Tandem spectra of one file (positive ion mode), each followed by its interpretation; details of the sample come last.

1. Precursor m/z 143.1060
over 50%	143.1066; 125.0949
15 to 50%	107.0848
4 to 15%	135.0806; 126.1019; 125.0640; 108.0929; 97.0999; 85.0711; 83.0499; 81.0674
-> Ion C8H15O2+, likely [M+H]+ of C8H14O2; structure open. Retention time: 1.4 min.
Chance of each structure for C8H14O2 [M+H]+: gamma-Octanolactone, CCCCC1CCC(=O)O1 24%; CCCC1CCCC(=O)O1 10%; 1-(5-methyloxan-2-yl)ethanone, CC(=O)C1CCC(C)CO1 4%; not listed 62%

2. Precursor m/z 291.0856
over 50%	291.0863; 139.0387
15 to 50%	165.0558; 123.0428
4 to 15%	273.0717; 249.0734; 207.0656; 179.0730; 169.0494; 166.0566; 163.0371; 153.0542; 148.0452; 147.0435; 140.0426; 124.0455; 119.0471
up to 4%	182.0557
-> [M+H]+ of C15H14O6. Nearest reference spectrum epicatechin, c1(O)cc(C2Oc3cc(O)cc(O)c3CC2O)ccc1O; the fit is partial, so an isomer is as likely. The spectrum does not separate it from 3`,4,4`,5,7-Pentahydroxyflavan (Oc1cc(O)c2c(c1)OC(c1ccc(O)c(O)c1)CC2O). (Phenylpropanoids and polyketides > Flavonoids). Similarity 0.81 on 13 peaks. Retention time: 2.1 min.

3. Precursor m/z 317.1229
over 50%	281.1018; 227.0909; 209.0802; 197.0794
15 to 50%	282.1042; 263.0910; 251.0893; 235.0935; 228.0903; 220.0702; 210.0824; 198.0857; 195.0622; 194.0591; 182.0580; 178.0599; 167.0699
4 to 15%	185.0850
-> Composition C14H21O8+; not identified further. May be an in-source fragment. Retention time: 2.3 min.

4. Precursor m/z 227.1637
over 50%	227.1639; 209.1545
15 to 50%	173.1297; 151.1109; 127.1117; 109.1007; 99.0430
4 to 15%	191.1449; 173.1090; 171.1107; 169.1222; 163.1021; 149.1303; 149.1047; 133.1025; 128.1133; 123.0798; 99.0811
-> Composition C13H23O3+; not identified further. Retention time: 3.0 min.

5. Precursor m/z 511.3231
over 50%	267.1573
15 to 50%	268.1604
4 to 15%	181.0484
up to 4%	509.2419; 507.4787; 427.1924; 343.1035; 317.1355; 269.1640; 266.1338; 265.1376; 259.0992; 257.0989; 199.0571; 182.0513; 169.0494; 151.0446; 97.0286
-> Composition C26H48NaO8+; not identified further. Retention time: 3.0 min.

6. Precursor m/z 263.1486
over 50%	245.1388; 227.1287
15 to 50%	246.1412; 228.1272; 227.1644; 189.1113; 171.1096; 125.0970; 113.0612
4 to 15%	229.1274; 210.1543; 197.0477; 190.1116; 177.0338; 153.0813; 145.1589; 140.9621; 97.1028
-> Ion C12H23O6+, likely [M+H]+ of C12H22O6; structure open. Likely class: Hydroxy acids and derivatives. Retention time: 3.0 min.

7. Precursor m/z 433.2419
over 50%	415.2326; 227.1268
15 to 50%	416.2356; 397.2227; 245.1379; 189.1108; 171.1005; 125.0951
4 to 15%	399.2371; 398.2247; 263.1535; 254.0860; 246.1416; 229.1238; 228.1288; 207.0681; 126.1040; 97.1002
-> Ion formula probably C21H37O9+. Retention time: 4.4 min.

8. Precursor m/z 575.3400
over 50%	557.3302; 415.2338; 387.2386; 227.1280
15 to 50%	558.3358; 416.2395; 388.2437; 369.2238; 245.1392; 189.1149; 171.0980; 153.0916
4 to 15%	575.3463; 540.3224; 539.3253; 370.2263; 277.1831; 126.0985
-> Ion C29H51O11+, likely [M+H]+ of C29H50O11; structure open. Likely class: Glycerolipids. Retention time: 5.1 min.

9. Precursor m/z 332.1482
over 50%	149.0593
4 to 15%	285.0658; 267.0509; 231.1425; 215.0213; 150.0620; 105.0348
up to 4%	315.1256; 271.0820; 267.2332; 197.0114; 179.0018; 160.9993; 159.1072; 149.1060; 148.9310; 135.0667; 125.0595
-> C18H18O5, seen as [M+NH4]+; assigned to Diethylene glycol dibenzoate, O=C(OCCOCCOC(=O)c1ccccc1)c1ccccc1. Likely class: Benzene and substituted derivatives. Retention time: 5.5 min.
Chance of each structure for C18H18O5 [M+NH4]+: Diethylene glycol dibenzoate, O=C(OCCOCCOC(=O)c1ccccc1)c1ccccc1 92%; not listed 8%

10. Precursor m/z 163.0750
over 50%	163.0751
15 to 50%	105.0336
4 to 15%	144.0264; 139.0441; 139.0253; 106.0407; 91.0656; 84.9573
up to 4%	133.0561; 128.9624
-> Composition C10H11O2+; not identified further. May be an in-source fragment. Retention time: 6.1 min.

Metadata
Instrument: maXis
Run type: blank
Method: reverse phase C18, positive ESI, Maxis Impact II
Dataset: Lululemon clothes study
